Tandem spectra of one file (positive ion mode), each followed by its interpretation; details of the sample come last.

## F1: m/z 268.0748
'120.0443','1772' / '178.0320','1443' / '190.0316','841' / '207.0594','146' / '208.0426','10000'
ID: Likely formula C11H13N3O3S ([M+H]+, ion C11H14N3O3S+). (p = 0.85). RT = 170 s.
Assigned peaks: 208.0426 C10H10NO2S+ (loss of CH4N2O) | 190.0316 C10H8NOS+ (loss of CH6N2O2) | 178.0320 C9H8NOS+ (loss of C2H6N2O2) | 120.0443 C7H6NO+

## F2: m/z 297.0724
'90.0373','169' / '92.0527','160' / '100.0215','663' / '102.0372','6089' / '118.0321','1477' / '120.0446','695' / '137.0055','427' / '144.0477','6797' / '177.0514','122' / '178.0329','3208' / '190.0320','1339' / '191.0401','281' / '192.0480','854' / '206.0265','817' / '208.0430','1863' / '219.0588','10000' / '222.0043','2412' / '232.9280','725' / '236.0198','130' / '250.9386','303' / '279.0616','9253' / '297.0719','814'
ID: Likely formula C13H16N2O2S2 ([M+H]+, ion C13H17N2O2S2+). (p = 0.99). RT = 172 s.
Assigned peaks: 297.0719 precursor | 279.0616 C13H15N2OS2+ (loss of H2O) | 222.0043 C10H8NOS2+ (loss of C3H9NO) | 219.0588 C11H11N2OS+ (loss of C2H6OS) | 208.0430 C10H10NO2S+ (loss of C3H7NS) | 206.0265 C10H8NO2S+ (loss of C3H9NS) | 192.0480 C10H10NOS+ | 190.0320 C10H8NOS+ | 178.0329 C9H8NOS+ | 144.0477 C6H10NOS+ | 137.0055 C7H5OS+ | 120.0446 C7H6NO+ | 118.0321 C4H8NOS+ | 102.0372 C4H8NS+ | 100.0215 C4H6NS+

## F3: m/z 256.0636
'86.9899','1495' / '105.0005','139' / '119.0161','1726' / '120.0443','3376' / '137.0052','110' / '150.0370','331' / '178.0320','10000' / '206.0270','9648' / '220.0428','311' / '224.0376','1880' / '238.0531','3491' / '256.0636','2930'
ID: Likely formula C11H13NO4S ([M+H]+, ion C11H14NO4S+). (p = 0.98). RT = 173 s.
Assigned peaks: 256.0636 precursor | 238.0531 C11H12NO3S+ (loss of H2O) | 224.0376 C10H10NO3S+ (loss of CH4O) | 206.0270 C10H8NO2S+ (loss of CH6O2) | 178.0320 C9H8NOS+ (loss of C2H6O3) | 120.0443 C7H6NO+ | 119.0161 C4H7O2S+ | 86.9899 C3H3OS+

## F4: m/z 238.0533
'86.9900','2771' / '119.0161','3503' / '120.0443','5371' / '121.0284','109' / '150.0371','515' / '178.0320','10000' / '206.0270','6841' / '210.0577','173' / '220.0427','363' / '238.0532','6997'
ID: Composition C11H12NO3S+; not identified further. Class: Carboxylic acids and derivatives. (p = 1.00). RT = 173 s.
Assigned peaks: 238.0532 precursor | 206.0270 C10H8NO2S+ (loss of CH4O) | 178.0320 C9H8NOS+ (loss of C2H4O2) | 150.0371 C8H8NS+ (loss of C3H4O3) | 120.0443 C7H6NO+ | 119.0161 C4H7O2S+ | 86.9900 C3H3OS+

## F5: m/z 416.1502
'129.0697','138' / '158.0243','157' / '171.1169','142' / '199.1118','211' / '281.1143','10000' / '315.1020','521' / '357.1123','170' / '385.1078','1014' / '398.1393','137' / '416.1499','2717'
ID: Composition C20H27NNaO5S+; not identified further. Class: Carboxylic acids and derivatives. This ion alone may not settle the call. (p = 0.92). RT = 174 s.
Assigned peaks: 416.1499 precursor | 385.1078 C19H22NaO5S+ (loss of CH5N) | 315.1020 C16H20NaO3S+ | 281.1143 C16H18NaO3+

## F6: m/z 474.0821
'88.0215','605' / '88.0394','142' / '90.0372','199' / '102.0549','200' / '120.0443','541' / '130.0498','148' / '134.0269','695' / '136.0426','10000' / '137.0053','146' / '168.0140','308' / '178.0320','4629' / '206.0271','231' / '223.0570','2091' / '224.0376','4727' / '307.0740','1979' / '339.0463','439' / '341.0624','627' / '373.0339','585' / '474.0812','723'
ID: Likely formula C18H23N3O6S3 ([M+H]+, ion C18H24N3O6S3+). Class: Carboxylic acids and derivatives. (p = 0.98). RT = 174 s.
Assigned peaks: 474.0812 precursor | 373.0339 C14H17N2O4S3+ | 341.0624 C14H17N2O4S2+ | 339.0463 C14H15N2O4S2+ | 307.0740 C14H15N2O4S+ | 224.0376 C10H10NO3S+ | 178.0320 C9H8NOS+ | 136.0426 C4H10NO2S+ | 134.0269 C4H8NO2S+ | 120.0443 C7H6NO+ | 88.0215 C3H6NS+

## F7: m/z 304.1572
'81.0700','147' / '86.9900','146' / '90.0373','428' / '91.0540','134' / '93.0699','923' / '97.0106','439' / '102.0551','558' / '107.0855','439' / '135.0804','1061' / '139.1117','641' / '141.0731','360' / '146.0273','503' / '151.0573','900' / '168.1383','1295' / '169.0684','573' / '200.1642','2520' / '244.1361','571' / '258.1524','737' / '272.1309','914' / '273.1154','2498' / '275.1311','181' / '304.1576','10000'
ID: Likely formula C14H25NO4S ([M+H]+, ion C14H26NO4S+). Class: Carboxylic acids and derivatives. (p = 0.98). RT = 175 s.
Assigned peaks: 304.1576 precursor | 275.1311 C13H23O4S+ (loss of CH3N) | 273.1154 C13H21O4S+ (loss of CH5N) | 272.1309 C13H22NO3S+ (loss of CH4O) | 258.1524 C13H24NO2S+ (loss of CH2O2) | 244.1361 C12H22NO2S+ (loss of C2H4O2) | 200.1642 C11H22NO2+ | 169.0684 C9H13OS+ | 168.1383 C10H18NO+ | 151.0573 C9H11S+ | 146.0273 C5H8NO2S+ | 141.0731 C8H13S+ | 139.1117 C9H15O+ | 135.0804 C9H11O+ | 107.0855 C8H11+ | 102.0551 C4H8NO2+ | 97.0106 C5H5S+ | 93.0699 C7H9+ | 91.0540 C7H7+ | 90.0373 C3H8NS+ | 86.9900 C3H3OS+ | 81.0700 C6H9+

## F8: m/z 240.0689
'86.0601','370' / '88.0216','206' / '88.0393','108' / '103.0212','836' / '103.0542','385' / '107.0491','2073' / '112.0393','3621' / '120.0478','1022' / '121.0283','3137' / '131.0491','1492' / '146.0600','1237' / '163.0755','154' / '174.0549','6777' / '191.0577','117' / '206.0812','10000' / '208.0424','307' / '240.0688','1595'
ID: Likely formula C11H13NO3S ([M+H]+, ion C11H14NO3S+). (p = 0.98). RT = 178 s.
Assigned peaks: 240.0688 precursor | 206.0812 C11H12NO3+ (loss of H2S) | 174.0549 C10H8NO2+ (loss of CH6OS) | 146.0600 C9H8NO+ (loss of C2H6O2S) | 131.0491 C9H7O+ | 121.0283 C7H5O2+ | 120.0478 C4H10NOS+ | 112.0393 C5H6NO2+ | 107.0491 C7H7O+ | 103.0212 C4H7OS+

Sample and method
Sample origin: Pseudomonas
MS platform: Q Exactive
Fraction: 7
Project: Fractions Pseudomonas
Repository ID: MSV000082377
